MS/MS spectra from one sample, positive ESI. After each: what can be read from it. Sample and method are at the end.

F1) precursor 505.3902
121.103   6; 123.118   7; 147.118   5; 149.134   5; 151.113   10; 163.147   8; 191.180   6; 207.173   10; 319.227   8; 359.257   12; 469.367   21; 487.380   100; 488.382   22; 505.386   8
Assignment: Composition C31H53O5+; not identified further. Estimated probability 1.00. Observed at 11.8 min.

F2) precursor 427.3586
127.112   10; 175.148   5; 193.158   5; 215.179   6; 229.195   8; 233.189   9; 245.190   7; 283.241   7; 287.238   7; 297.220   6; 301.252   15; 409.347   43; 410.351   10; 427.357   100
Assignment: Peaks explained: 409.347 C29H45O+, 301.252 C21H33O+. Composition C29H47O2+; not identified further. Estimated probability 0.99. Observed at 12.2 min.

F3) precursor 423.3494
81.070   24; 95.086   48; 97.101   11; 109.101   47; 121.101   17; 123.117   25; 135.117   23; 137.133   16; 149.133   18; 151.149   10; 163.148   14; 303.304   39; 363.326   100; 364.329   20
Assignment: Main product ions: 363.326 C24H43O2+, 109.101 C8H13+, 95.086 C7H11+, 81.070 C6H9+. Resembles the [M+H-H2O]+ spectrum of a known compound (CC(=O)OCCC(C)CCC1C(C)(O)CCC2C(C)(C)CCCC21C, m/z 335.2945); the precursor differs by +C4H8O2. Ion formula C26H47O4+. Treat the relationship as a lead only. Observed at 11.9 min.

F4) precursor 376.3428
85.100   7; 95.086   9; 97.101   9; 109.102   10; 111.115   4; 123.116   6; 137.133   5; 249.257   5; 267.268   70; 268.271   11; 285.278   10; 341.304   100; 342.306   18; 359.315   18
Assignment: Assigned ions: 341.304 C21H41O3+, 285.278 C18H37O2+. [M+NH4]+ of C21H42O4. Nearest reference: MG 18:0; the fit is partial. Compound class: monoacylglycerol. Observed at 12.3 min.

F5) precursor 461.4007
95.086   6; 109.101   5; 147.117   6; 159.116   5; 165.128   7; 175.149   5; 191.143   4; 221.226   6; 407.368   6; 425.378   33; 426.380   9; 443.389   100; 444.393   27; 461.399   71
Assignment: Peaks explained: 443.389 C30H51O2+, 425.378 C30H49O+. Ion C30H53O3+, likely [M+H]+ of C30H52O3; structure open. Estimated probability 0.89. Observed at 11.9 min.

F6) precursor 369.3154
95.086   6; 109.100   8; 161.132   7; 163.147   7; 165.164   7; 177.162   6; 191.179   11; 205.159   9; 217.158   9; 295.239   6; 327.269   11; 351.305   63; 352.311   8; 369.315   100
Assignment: Ion formula probably C26H41O+. Estimated probability 0.54. Observed at 11.8 min.

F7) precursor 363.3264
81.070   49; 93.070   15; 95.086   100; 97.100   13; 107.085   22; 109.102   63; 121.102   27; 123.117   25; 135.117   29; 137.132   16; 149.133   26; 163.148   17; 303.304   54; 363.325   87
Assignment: Composition C24H43O2+; not identified further. Estimated probability 1.00. May be an in-source fragment of F3. Observed at 11.9 min.

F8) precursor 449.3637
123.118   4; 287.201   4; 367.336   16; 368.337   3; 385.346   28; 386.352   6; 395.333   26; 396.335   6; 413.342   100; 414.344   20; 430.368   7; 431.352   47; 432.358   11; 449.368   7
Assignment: Composition C28H49O4+; not identified further. Estimated probability 0.99. Observed at 12.2 min.

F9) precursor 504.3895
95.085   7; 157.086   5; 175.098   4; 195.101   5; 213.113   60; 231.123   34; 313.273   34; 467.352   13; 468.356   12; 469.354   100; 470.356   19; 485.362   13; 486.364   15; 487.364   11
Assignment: Assigned ions: 469.354 C27H49O6+, 213.113 C11H17O4+. Ion C27H54NO7+, likely [M+NH4]+ of C27H50O7; structure open. Class: Glycerolipids. Estimated probability 0.92. Observed at 11.9 min.

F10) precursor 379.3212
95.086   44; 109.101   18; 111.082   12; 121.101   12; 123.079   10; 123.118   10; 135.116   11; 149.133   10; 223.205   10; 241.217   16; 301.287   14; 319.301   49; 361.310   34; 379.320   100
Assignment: Ion formula probably C24H43O3+. Estimated probability 0.80. Observed at 12.1 min.

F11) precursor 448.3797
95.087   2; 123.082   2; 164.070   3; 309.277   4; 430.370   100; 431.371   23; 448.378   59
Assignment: Composition C28H50NO3+; not identified further. Estimated probability 0.94. Observed at 11.7 min.

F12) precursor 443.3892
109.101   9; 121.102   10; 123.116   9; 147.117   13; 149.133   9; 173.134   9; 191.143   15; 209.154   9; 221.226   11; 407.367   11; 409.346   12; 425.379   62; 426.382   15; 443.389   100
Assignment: Fragments: 425.379 C30H49O+, 409.346 C29H45O+, 221.226 C16H29+, 191.143 C13H19O+. Composition C30H51O2+; not identified further. Estimated probability 1.00. Observed at 11.9 min.

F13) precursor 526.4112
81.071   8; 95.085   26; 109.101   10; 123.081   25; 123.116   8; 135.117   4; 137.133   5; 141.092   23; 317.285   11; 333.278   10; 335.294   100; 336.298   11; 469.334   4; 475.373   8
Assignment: Ion C30H56NO6+, likely [M+NH4]+ of C30H52O6; structure open. Estimated probability 0.93. Observed at 12.2 min.

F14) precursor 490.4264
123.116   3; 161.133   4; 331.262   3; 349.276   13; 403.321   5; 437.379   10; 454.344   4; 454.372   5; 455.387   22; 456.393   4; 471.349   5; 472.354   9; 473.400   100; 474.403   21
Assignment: Fragments: 473.400 C31H53O3+, 455.387 C31H51O2+, 349.276 C22H37O3+. Ion C31H56NO3+, likely [M+NH4]+ of C31H52O3; structure open. Estimated probability 0.80. Observed at 12.0 min.

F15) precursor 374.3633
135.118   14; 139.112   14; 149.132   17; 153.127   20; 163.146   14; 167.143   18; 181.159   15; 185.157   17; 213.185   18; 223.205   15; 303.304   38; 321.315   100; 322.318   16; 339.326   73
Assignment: Fragment formulas: 339.326 C22H43O2+, 321.315 C22H41O+, 303.304 C22H39+, 153.127 C10H17O+. Ion C22H48NO3+, likely [M+NH4]+ of C22H44O3; structure open. Class: Fatty Acyls. Estimated probability 0.92. Observed at 11.7 min.

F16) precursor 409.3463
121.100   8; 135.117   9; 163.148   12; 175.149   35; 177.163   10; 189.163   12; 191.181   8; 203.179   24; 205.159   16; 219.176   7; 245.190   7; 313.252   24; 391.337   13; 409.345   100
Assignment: Fragments: 391.337 C29H43+, 205.159 C14H21O+, 191.181 C14H23+. Composition C29H45O+; not identified further. Estimated probability 1.00. Observed at 12.1 min.
Ranked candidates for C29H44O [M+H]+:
  24-Norursa-3,12-dien-11-one, CC1=CCCC2(C)C1CCC1(C)C2C(=O)C=C2C3C(C)C(C)CCC3(C)CCC21C 11%
  CC1=CC2C(CCC3(C)C2CC=C2C4CC(C)CCC4(C)CCC23C)C(C)(C)C1=O 3%
  not listed 86%

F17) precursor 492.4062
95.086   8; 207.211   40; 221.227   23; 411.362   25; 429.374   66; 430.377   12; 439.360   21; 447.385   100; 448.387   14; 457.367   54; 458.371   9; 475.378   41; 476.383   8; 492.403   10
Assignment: Composition C30H54NO4+; not identified further. Estimated probability 0.98. Observed at 11.8 min.

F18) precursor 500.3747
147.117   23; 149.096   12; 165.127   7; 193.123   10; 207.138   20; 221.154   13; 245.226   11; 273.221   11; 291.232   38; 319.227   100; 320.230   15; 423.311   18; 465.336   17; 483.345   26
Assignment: Ion C31H50NO4+, likely [M+NH4]+ of C31H46O4; structure open. Estimated probability 0.98. Observed at 11.7 min.

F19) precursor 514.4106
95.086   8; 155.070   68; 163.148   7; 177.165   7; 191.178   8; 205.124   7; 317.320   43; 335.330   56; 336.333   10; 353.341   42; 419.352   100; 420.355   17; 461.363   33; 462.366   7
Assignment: Ion C29H56NO6+, likely [M+NH4]+ of C29H52O6; structure open. Estimated probability 0.99. Observed at 12.3 min.

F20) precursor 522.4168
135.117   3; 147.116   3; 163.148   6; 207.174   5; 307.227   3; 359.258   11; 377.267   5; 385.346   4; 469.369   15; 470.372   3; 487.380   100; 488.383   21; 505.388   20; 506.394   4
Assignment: Ion C31H56NO5+, likely [M+NH4]+ of C31H52O5; structure open. Estimated probability 0.99. Observed at 11.8 min.

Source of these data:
Source given for the study: eudicotyledons
MS platform: Maxis II q-TOF
Preparation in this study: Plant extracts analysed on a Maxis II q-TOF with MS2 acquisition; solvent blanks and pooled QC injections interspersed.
Project: Various plant parts
